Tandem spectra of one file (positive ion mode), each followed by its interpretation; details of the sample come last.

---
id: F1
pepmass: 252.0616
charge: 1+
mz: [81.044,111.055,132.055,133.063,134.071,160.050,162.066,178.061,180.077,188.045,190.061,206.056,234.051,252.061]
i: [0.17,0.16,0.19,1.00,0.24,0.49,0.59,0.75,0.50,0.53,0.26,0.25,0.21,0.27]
assignment: ["C4H5N2+ (loss of C6H5NO5)","C5H7N2O+ (loss of C5H3NO4)","C7H6N3+ (loss of C3H4O5)","C7H7N3+•","C7H8N3+ (loss of C3H2O5)","C8H6N3O+ (loss of C2H4O4)","C8H8N3O+ (loss of C2H2O4)","C8H8N3O2+ (loss of C2H2O3)","C8H10N3O2+ (loss of C2O3)","C9H6N3O2+ (loss of CH2O2 + H2O)","C9H8N3O2+ (loss of CH2O3)","C9H8N3O3+ (loss of CH2O2)","C10H8N3O4+ (loss of H2O)","precursor"]
Likely formula C10H9N3O5 ([M+H]+, ion C10H10N3O5+). RT 82 s.

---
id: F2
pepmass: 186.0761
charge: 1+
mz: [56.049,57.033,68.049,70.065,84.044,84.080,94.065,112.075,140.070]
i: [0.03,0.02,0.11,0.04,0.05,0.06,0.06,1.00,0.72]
assignment: [null,null,"C4H6N+ (loss of C4H6O4)",null,"C4H6NO+ (loss of C4H6O3)","C5H10N+ (loss of C3H2O4)","C6H8N+ (loss of C2H4O4)","C6H10NO+ (loss of C2H2O3)","C7H10NO2+ (loss of CH2O2)"]
Likely formula C8H11NO4 ([M+H]+, ion C8H12NO4+). RT 83 s.
Candidates for C8H11NO4 [M+H]+, with the chance of each: CC(=O)CN1C(=O)CCC1C(=O)O (in silico): 9%; 1-(2-oxopropanoyl)pyrrolidine-2-carboxylic acid, CC(=O)C(=O)N1CCCC1C(=O)O: 5%; something else: 86%

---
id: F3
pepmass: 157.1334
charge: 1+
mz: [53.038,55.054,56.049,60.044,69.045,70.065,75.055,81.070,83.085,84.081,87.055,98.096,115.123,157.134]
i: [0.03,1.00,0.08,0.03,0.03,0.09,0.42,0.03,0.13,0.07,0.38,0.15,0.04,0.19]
assignment: [null,"C4H7+ (loss of C4H10N2O)","C3H6N+ (loss of C5H11NO)",null,null,"C4H8N+ (loss of C4H9NO)","C2H7N2O+ (loss of C6H10)",null,"C6H11+ (loss of C2H6N2O)","C5H10N+ (loss of C3H7NO)","C3H7N2O+ (loss of C5H10)","C6H12N+ (loss of C2H5NO)","C6H15N2+ (loss of C2H2O)","precursor"]
Likely formula C8H16N2O ([M+H]+, ion C8H17N2O+). RT 97 s.

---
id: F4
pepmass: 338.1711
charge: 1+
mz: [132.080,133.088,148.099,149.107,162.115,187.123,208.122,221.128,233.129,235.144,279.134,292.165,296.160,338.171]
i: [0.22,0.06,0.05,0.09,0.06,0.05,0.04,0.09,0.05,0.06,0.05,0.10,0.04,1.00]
assignment: ["C9H10N+","C9H11N+•","C9H12N2+•","C9H13N2+ (loss of C7H11NO5)","C10H14N2+•","C12H15N2+ (loss of C4H9NO5)",null,"C12H17N2O2+ (loss of C4H7NO3)",null,"C13H19N2O2+ (loss of C3H5NO3)","C14H19N2O4+ (loss of C2H5NO)","C15H22N3O3+ (loss of CH2O2)","C14H22N3O4+ (loss of C2H2O)","precursor"]
Best ion formula, uncertain: C16H24N3O5+. RT 106 s.

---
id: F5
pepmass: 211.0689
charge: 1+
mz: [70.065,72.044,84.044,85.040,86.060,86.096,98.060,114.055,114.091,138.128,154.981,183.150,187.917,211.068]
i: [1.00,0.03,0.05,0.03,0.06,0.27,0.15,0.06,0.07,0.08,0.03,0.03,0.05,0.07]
assignment: ["C4H8N+ (loss of C3H4NNaO4)",null,"C4H6NO+ (loss of C3H6NNaO3)",null,"C4H8NO+ (loss of C3H4NNaO3)","C5H12N+ (loss of C2NNaO4)","C5H8NO+ (loss of C2H4NNaO3)","C5H8NO2+ (loss of C2H4NNaO2)","C6H12NO+ (loss of CNNaO3)",null,null,null,null,"precursor"]
Composition C7H12N2NaO4+; not identified further. Another ion of the same compound would help confirm this. RT 55 s.

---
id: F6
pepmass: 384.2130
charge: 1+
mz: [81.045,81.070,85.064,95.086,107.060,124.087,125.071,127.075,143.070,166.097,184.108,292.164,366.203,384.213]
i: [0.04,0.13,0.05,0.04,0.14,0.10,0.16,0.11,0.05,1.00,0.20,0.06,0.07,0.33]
assignment: ["C4H5N2+","C6H9+","C5H9O+","C7H11+","C6H7N2+","C6H10N3+","C6H9N2O+","C7H11O2+","C7H11O3+","C8H12N3O+","C8H14N3O2+","C15H22N3O3+ (loss of C3H8O3)","C18H28N3O5+ (loss of H2O)","precursor"]
Likely formula C18H29N3O6 ([M+H]+, ion C18H30N3O6+). RT 93 s.

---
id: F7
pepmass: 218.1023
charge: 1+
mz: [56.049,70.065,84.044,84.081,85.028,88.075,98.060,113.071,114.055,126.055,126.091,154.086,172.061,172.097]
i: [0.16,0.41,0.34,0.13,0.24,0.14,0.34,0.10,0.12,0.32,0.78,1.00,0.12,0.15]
assignment: ["C3H6N+ (loss of C6H10O5)","C4H8N+ (loss of C5H8O5)","C4H6NO+ (loss of C5H10O4)","C5H10N+ (loss of C4H6O5)","C4H5O2+ (loss of C5H11NO3)","C4H10NO+ (loss of C5H6O4)","C5H8NO+ (loss of C4H8O4)",null,"C5H8NO2+ (loss of C4H8O3)","C6H8NO2+ (loss of C3H8O3)","C7H12NO+ (loss of C2H4O4)","C8H12NO2+ (loss of CH2O2 + H2O)","C7H10NO4+ (loss of C2H6O)","C8H14NO3+ (loss of CH2O2)"]
Likely formula C9H15NO5 ([M+H]+, ion C9H16NO5+). Class: Carboxylic acids and derivatives. RT 66 s.
Candidates for C9H15NO5 [M+H]+, with the chance of each: 2-morpholin-4-ylpentanedioic acid, O=C(O)CCC(C(=O)O)N1CCOCC1: 27%; something else: 73%

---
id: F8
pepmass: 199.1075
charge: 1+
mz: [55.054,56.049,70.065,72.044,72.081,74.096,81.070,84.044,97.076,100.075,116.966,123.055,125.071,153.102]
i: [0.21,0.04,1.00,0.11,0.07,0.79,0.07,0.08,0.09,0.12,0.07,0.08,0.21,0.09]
assignment: ["C4H7+ (loss of C5H8N2O3)","C3H6N+ (loss of C6H9NO3)","C4H8N+ (loss of C5H7NO3)","C3H6NO+ (loss of C6H9NO2)","C4H10N+ (loss of C5H5NO3)","C4H12N+ (loss of C5H3NO3)","C6H9+ (loss of C3H6N2O3)","C4H6NO+ (loss of C5H9NO2)","C5H9N2+ (loss of C4H6O3)","C5H10NO+ (loss of C4H5NO2)",null,"C6H7N2O+ (loss of C3H8O2)","C6H9N2O+ (loss of C3H6O2)","C8H13N2O+ (loss of CH2O2)"]
Composition C9H15N2O3+; not identified further. RT 78 s.

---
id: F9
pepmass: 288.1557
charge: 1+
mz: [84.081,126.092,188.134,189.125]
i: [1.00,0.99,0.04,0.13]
assignment: ["C5H10N+","C7H12NO+ (loss of C5H10N2O4)",null,null]
Likely formula C12H21N3O5 ([M+H]+, ion C12H22N3O5+). Class: Carboxylic acids and derivatives. RT 96 s.
Candidates for C12H21N3O5 [M+H]+, with the chance of each: CC(=O)NCCCCC(NC(=O)CNC(C)=O)C(=O)O (in silico): 18%; something else: 82%

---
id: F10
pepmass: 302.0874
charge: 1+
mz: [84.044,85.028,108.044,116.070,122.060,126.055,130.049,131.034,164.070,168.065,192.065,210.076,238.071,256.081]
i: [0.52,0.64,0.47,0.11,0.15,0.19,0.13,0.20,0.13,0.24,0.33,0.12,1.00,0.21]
assignment: ["C4H6NO+","C4H5O2+","C6H6NO+ (loss of C6H10O7)","C5H10NO2+ (loss of C7H6O6)","C7H8NO+ (loss of C5H8O7)","C6H8NO2+ (loss of C6H8O6)","C5H8NO3+ (loss of C7H8O5)","C5H7O4+ (loss of C7H9NO4)","C9H10NO2+ (loss of C3H6O6)","C8H10NO3+ (loss of C4H6O5)","C10H10NO3+ (loss of C2H6O5)","C10H12NO4+ (loss of C2H4O4)","C11H12NO5+ (loss of CH2O2 + H2O)","C11H14NO6+ (loss of CH2O2)"]
Likely formula C12H15NO8 ([M+H]+, ion C12H16NO8+). Class: Carboxylic acids and derivatives. RT 73 s.

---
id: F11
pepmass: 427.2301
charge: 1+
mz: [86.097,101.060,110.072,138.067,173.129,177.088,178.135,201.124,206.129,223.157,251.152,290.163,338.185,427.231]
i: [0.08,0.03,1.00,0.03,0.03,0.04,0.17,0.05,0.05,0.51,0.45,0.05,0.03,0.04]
assignment: ["C5H12N+",null,"C5H8N3+",null,null,"C7H9N6+","C12H18O+•","C9H17N2O3+","C11H16N3O+","C13H21NO2+•","C14H21NO3+•",null,null,"precursor"]
Likely formula C18H30N6O6 ([M+H]+, ion C18H31N6O6+). Class: Polypeptides. RT 72 s.

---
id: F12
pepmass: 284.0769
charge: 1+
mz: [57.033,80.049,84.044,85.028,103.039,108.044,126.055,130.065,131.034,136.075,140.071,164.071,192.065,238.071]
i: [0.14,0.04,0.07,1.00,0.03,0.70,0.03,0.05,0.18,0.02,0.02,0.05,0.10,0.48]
assignment: ["C3H5O+","C5H6N+","C4H6NO+","C4H5O2+ (loss of C8H9NO5)",null,"C6H6NO+ (loss of C6H8O6)",null,"C9H8N+ (loss of C3H6O7)","C5H7O4+ (loss of C7H7NO3)",null,null,"C9H10NO2+ (loss of C3H4O5)","C10H10NO3+ (loss of C2H4O4)","C11H12NO5+ (loss of CH2O2)"]
Composition C12H14NO7+; not identified further. RT 72 s.

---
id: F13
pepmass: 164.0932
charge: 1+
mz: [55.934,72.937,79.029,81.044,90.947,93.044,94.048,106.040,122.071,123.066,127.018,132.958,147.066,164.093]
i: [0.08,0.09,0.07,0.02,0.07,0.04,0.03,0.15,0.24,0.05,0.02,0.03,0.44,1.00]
assignment: [null,null,"C4H3N2+ (loss of C3H7N3)","C4H5N2+ (loss of C3H5N3)",null,"C5H5N2+ (loss of C2H5N3)",null,"C5H4N3+ (loss of C2H6N2)","C6H8N3+ (loss of CH2N2)","C5H7N4+ (loss of C2H3N)",null,null,"C7H7N4+ (loss of NH3)","precursor"]
Likely formula C7H9N5 ([M+H]+, ion C7H10N5+). RT 71 s.

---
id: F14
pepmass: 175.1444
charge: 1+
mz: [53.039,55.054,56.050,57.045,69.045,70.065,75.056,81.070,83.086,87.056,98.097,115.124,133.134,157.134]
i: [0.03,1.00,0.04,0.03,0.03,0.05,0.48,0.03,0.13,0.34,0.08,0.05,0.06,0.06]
assignment: [null,"C4H7+ (loss of C4H12N2O2)","C3H6N+ (loss of C5H13NO2)",null,null,"C4H8N+ (loss of C4H11NO2)","C2H7N2O+ (loss of C6H12O)",null,"C6H11+ (loss of C2H8N2O2)","C3H7N2O+ (loss of C5H12O)","C6H12N+ (loss of C2H7NO2)","C6H15N2+ (loss of C2H4O2)","C6H17N2O+ (loss of C2H2O)",null]
Likely formula C8H18N2O2 ([M+H]+, ion C8H19N2O2+). RT 98 s.

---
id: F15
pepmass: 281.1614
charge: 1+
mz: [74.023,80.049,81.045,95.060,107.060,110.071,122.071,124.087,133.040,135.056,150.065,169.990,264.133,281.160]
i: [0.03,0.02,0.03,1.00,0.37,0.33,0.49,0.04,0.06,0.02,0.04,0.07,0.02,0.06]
assignment: [null,null,null,"C5H7N2+ (loss of C8H14N2O3)","C6H7N2+ (loss of C7H14N2O3)","C5H8N3+ (loss of C8H13NO3)","C6H8N3+ (loss of C7H13NO3)","C6H10N3+ (loss of C7H11NO3)","C7H5N2O+ (loss of C6H16N2O2)",null,"C7H8N3O+ (loss of C6H13NO2)",null,null,"precursor"]
Likely formula C13H20N4O3 ([M+H]+, ion C13H21N4O3+). Class: Carboxylic acids and derivatives. RT 82 s.

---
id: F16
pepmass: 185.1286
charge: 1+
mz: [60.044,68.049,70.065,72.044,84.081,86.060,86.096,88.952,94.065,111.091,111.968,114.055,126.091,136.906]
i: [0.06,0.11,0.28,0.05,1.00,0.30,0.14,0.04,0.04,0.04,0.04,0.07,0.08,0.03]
assignment: ["C2H6NO+ (loss of C7H11NO)","C4H6N+ (loss of C5H11NO2)","C4H8N+ (loss of C5H9NO2)","C3H6NO+ (loss of C6H11NO)","C5H10N+ (loss of C4H7NO2)","C4H8NO+ (loss of C5H9NO)","C5H12N+ (loss of C4H5NO2)",null,null,"C6H11N2+ (loss of C3H6O2)",null,"C5H8NO2+ (loss of C4H9N)","C7H12NO+ (loss of C2H5NO)",null]
Composition C9H17N2O2+; not identified further. RT 106 s.

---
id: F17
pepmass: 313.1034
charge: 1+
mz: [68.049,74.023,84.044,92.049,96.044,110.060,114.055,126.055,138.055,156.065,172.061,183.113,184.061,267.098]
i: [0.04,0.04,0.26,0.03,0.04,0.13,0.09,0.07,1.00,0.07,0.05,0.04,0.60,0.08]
assignment: [null,null,"C4H6NO+",null,null,"C6H8NO+","C5H8NO2+ (loss of C8H9NO5)","C6H8NO2+ (loss of C7H9NO5)","C7H8NO2+ (loss of C6H9NO5)","C7H10NO3+ (loss of C6H7NO4)","C7H10NO4+ (loss of C6H7NO3)",null,"C8H10NO4+ (loss of C5H7NO3)","C12H15N2O5+ (loss of CH2O2)"]
Composition C13H17N2O7+; not identified further. Class: Carboxylic acids and derivatives. RT 110 s.

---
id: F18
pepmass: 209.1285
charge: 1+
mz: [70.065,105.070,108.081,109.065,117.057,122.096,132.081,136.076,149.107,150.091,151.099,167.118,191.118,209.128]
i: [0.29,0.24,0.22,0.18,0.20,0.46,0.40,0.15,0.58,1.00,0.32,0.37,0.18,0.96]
assignment: ["C4H8N+ (loss of C7H9NO2)","C8H9+ (loss of C3H8N2O2)","C7H10N+ (loss of C4H7NO2)","C7H9O+ (loss of C4H8N2O)","C8H7N+•","C8H12N+ (loss of C3H5NO2)","C9H10N+ (loss of C2H7NO2)","C8H10NO+ (loss of C3H7NO)","C9H13N2+ (loss of C2H4O2)","C9H12NO+ (loss of C2H5NO)","C9H13NO+•","C9H15N2O+ (loss of C2H2O)","C11H15N2O+ (loss of H2O)","precursor"]
Composition C11H17N2O2+; not identified further. RT 70 s.

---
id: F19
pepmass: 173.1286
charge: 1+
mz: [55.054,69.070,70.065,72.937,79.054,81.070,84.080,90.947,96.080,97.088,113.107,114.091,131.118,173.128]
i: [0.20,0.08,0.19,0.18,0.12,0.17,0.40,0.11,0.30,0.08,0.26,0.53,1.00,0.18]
assignment: ["C4H7+ (loss of C4H10N2O2)","C5H9+ (loss of C3H8N2O2)","C4H8N+ (loss of C4H9NO2)",null,"C6H7+ (loss of C2H10N2O2)","C6H9+ (loss of C2H8N2O2)","C5H10N+ (loss of C3H7NO2)",null,"C6H10N+ (loss of C2H7NO2)",null,"C6H13N2+ (loss of C2H4O2)","C6H12NO+ (loss of C2H5NO)","C6H15N2O+ (loss of C2H2O)","precursor"]
Likely formula C8H16N2O2 ([M+H]+, ion C8H17N2O2+). RT 111 s.

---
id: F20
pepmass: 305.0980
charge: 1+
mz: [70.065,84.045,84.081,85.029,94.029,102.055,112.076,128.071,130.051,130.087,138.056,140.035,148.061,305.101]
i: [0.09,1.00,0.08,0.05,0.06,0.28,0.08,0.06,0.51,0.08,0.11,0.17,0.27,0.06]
assignment: ["C4H8N+","C4H6NO+","C5H10N+","C4H5O2+","C5H4NO+","C4H8NO2+","C6H10NO+ (loss of C5H7NO7)","C6H10NO2+ (loss of C5H7NO6)","C5H8NO3+ (loss of C6H9NO5)","C6H12NO2+ (loss of C5H5NO6)",null,null,null,null]
Likely formula C11H16N2O8 ([M+H]+, ion C11H17N2O8+). Class: Carboxylic acids and derivatives. RT 66 s.
Candidates for C11H16N2O8 [M+H]+, with the chance of each: NC(CCC(=O)O)C(=O)C(=O)NC(CCC(=O)O)C(=O)O: 5%; O=C(O)CCC(N=CNC(CCC(=O)O)C(=O)O)C(=O)O (in silico): 5%; something else: 90%

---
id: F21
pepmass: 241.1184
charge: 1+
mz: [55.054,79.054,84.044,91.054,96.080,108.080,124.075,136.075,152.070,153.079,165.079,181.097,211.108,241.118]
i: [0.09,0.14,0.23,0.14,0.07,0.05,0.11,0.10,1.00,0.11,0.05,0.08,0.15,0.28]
assignment: ["C4H7+ (loss of C7H10N2O4)","C6H7+ (loss of C5H10N2O4)","C4H6NO+ (loss of C7H11NO3)","C7H7+ (loss of C4H10N2O4)","C6H10N+ (loss of C5H7NO4)","C7H10N+ (loss of C4H7NO4)","C7H10NO+ (loss of C4H7NO3)","C8H10NO+ (loss of C3H7NO3)","C8H10NO2+ (loss of C3H7NO2)","C8H11NO2+•",null,"C9H13N2O2+ (loss of C2H4O2)","C10H15N2O3+ (loss of CH2O)","precursor"]
Composition C11H17N2O4+; not identified further. RT 55 s.

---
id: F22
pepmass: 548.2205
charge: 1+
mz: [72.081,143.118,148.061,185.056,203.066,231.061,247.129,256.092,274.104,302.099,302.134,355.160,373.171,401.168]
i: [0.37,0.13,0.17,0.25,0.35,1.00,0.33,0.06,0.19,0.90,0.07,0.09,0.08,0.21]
assignment: ["C4H10N+","C7H15N2O+",null,"C7H9N2O4+","C7H11N2O5+","C8H11N2O6+","C10H19N2O5+","C10H14N3O5+",null,"C13H18O8+•","C12H20N3O6+",null,null,null]
Likely formula C21H33N5O12 ([M+H]+, ion C21H34N5O12+). RT 93 s.
Candidates for C21H33N5O12 [M+H]+, with the chance of each: CC(NC(=O)C(CC(=O)O)NC(=O)C(N)CC(=O)O)C(=O)NC(C(=O)NC(CCC(=O)O)C(=O)O)C(C)C (in silico): 16%; something else: 84%

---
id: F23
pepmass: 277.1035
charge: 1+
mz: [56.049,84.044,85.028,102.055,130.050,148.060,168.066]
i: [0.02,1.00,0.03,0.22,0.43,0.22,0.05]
assignment: ["C3H6N+","C4H6NO+ (loss of C6H11NO6)","C4H5O2+ (loss of C6H12N2O5)","C4H8NO2+ (loss of C6H9NO5)","C5H8NO3+ (loss of C5H9NO4)","C5H10NO4+ (loss of C5H7NO3)","C8H10NO3+ (loss of C2H7NO4)"]
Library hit: .gamma.-Glutamyl-L-glutamic Acid; C10H16N2O7; [M+H]+; NC(CCC(=O)NC(CCC(=O)O)C(=O)O)C(=O)O. (Organic acids and derivatives / Carboxylic acids and derivatives). RT 64 s.

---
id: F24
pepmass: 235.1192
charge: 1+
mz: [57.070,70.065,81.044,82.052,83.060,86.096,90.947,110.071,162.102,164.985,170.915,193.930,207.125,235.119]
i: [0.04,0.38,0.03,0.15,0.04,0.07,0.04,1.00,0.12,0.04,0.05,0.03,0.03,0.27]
assignment: [null,"C4H8N+ (loss of C7H7N3O2)","C4H5N2+ (loss of C7H10N2O2)",null,"C4H7N2+ (loss of C7H8N2O2)",null,null,"C5H8N3+ (loss of C6H7NO2)","C9H12N3+ (loss of C2H3NO2)",null,null,null,null,"precursor"]
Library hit: Cyclo(his-pro); C11H14N4O2; [M+H]+; O=C1NC(Cc2cnc[nH]2)C(=O)N2CCCC12. RT 68 s.

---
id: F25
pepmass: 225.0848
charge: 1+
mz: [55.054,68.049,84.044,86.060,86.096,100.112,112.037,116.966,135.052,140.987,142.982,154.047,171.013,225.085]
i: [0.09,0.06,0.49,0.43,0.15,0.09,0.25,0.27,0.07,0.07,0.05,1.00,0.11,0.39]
assignment: ["C4H7+ (loss of C4H7N2NaO4)","C4H6N+ (loss of C4H8NNaO4)","C4H6NO+ (loss of C4H8NNaO3)","C4H8NO+ (loss of C4H6NNaO3)","C5H12N+ (loss of C3H2NNaO4)","C6H14N+ (loss of C2NNaO4)","C3H7NNaO2+ (loss of C5H7NO2)",null,"C5H8N2NaO+ (loss of C3H6O3)",null,null,"C5H9NNaO3+ (loss of C3H5NO)",null,"precursor"]
Likely formula C8H14N2O4 ([M+Na]+, ion C8H14N2NaO4+). Class: Carboxylic acids and derivatives. RT 78 s.
Candidates for C8H14N2O4 [M+Na]+, with the chance of each: Hydroxyprolyl-Alanine, CC(NC(=O)C1CC(O)CN1)C(=O)O: 41%; 2-[[(2S)-2-acetamidopropanoyl]amino]propanoic acid, CC(=O)NC(C)C(=O)NC(C)C(=O)O: 4%; something else: 55%

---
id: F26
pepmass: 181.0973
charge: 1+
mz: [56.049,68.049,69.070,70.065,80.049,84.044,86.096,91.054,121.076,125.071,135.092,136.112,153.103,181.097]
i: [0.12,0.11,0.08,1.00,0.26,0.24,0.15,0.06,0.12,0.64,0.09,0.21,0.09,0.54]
assignment: ["C3H6N+ (loss of C6H7NO2)","C4H6N+ (loss of C5H7NO2)","C5H9+ (loss of C4H4N2O2)","C4H8N+ (loss of C5H5NO2)","C5H6N+ (loss of C4H7NO2)","C4H6NO+ (loss of C5H7NO)",null,"C7H7+ (loss of C2H6N2O2)","C7H9N2+ (loss of C2H4O2)","C6H9N2O+ (loss of C3H4O)","C8H11N2+ (loss of CH2O2)",null,"C8H13N2O+ (loss of CO)","precursor"]
Composition C9H13N2O2+; not identified further. RT 99 s.

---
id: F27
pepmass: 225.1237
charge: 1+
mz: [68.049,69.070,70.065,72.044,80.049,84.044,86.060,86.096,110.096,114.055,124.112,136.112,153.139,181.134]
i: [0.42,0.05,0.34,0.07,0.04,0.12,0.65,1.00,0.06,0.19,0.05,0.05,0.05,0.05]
assignment: ["C4H6N+ (loss of C7H11NO3)","C5H9+ (loss of C6H8N2O3)","C4H8N+ (loss of C7H9NO3)","C3H6NO+ (loss of C8H11NO2)","C5H6N+ (loss of C6H11NO3)","C4H6NO+ (loss of C7H11NO2)","C4H8NO+ (loss of C7H9NO2)","C5H12N+ (loss of C6H5NO3)","C7H12N+ (loss of C4H5NO3)","C5H8NO2+ (loss of C6H9NO)","C8H14N+ (loss of C3H3NO3)","C9H14N+ (loss of C2H3NO3)","C9H17N2+ (loss of C2O3)","C10H17N2O+ (loss of CO2)"]
Composition C11H17N2O3+; not identified further. RT 103 s.

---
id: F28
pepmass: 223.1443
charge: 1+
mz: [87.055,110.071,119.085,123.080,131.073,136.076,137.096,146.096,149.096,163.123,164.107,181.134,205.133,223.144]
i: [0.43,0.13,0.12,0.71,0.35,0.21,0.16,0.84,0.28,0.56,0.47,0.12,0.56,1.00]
assignment: ["C3H7N2O+ (loss of C9H12O)",null,"C9H11+ (loss of C3H8N2O2)","C8H11O+ (loss of C4H8N2O)","C9H9N+•","C8H10NO+ (loss of C4H9NO)","C9H13O+ (loss of C3H6N2O)","C10H12N+ (loss of C2H7NO2)","C10H13O+ (loss of C2H6N2O)","C10H15N2+ (loss of C2H4O2)","C10H14NO+ (loss of C2H5NO)","C10H17N2O+ (loss of C2H2O)","C12H17N2O+ (loss of H2O)","precursor"]
Composition C12H19N2O2+; not identified further. RT 86 s.

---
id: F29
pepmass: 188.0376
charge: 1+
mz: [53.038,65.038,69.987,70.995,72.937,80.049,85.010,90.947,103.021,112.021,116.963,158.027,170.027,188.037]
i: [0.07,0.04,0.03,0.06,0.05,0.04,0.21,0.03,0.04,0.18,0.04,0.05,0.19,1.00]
assignment: ["C4H5+ (loss of C3H5NO3S)","C5H5+ (loss of C2H5NO3S)",null,"C3H3S+ (loss of C4H7NO3)",null,"C5H6N+ (loss of C2H4O3S)","C4H5S+ (loss of C3H5NO3)",null,"C4H7OS+ (loss of C3H3NO2)","C5H6NS+ (loss of C2H4O3)","C3HO3S+ (loss of C4H9N)","C6H8NO2S+ (loss of CH2O)","C7H8NO2S+ (loss of H2O)","precursor"]
Likely formula C7H9NO3S ([M+H]+, ion C7H10NO3S+). RT 107 s.
Candidates for C7H9NO3S [M+H]+, with the chance of each: 5-(2-hydroxyethyl)-4-methyl-1,3-thiazole-2-carboxylic acid, Cc1nc(C(=O)O)sc1CCO: 20%; something else: 80%

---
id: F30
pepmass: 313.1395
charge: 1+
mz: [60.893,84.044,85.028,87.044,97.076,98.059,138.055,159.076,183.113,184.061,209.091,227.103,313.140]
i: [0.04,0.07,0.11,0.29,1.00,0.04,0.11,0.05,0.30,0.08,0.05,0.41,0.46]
assignment: [null,"C4H6NO+","C4H5O2+","C4H7O2+","C5H9N2+","C5H8NO+","C7H8NO2+ (loss of C7H13NO4)","C6H11N2O3+ (loss of C8H10O3)","C9H15N2O2+ (loss of C5H6O4)","C8H10NO4+ (loss of C6H11NO2)","C10H13N2O3+ (loss of C4H8O3)","C10H15N2O4+ (loss of C4H6O2)","precursor"]
Composition C14H21N2O6+; not identified further. RT 98 s.

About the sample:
Species: Amycolatopsis japonicum
MS platform: Orbitrap ID-X
Preparation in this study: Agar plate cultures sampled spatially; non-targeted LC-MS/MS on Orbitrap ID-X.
Genotype: EDDS gene deletion mutant
Setting: agar plate
Project: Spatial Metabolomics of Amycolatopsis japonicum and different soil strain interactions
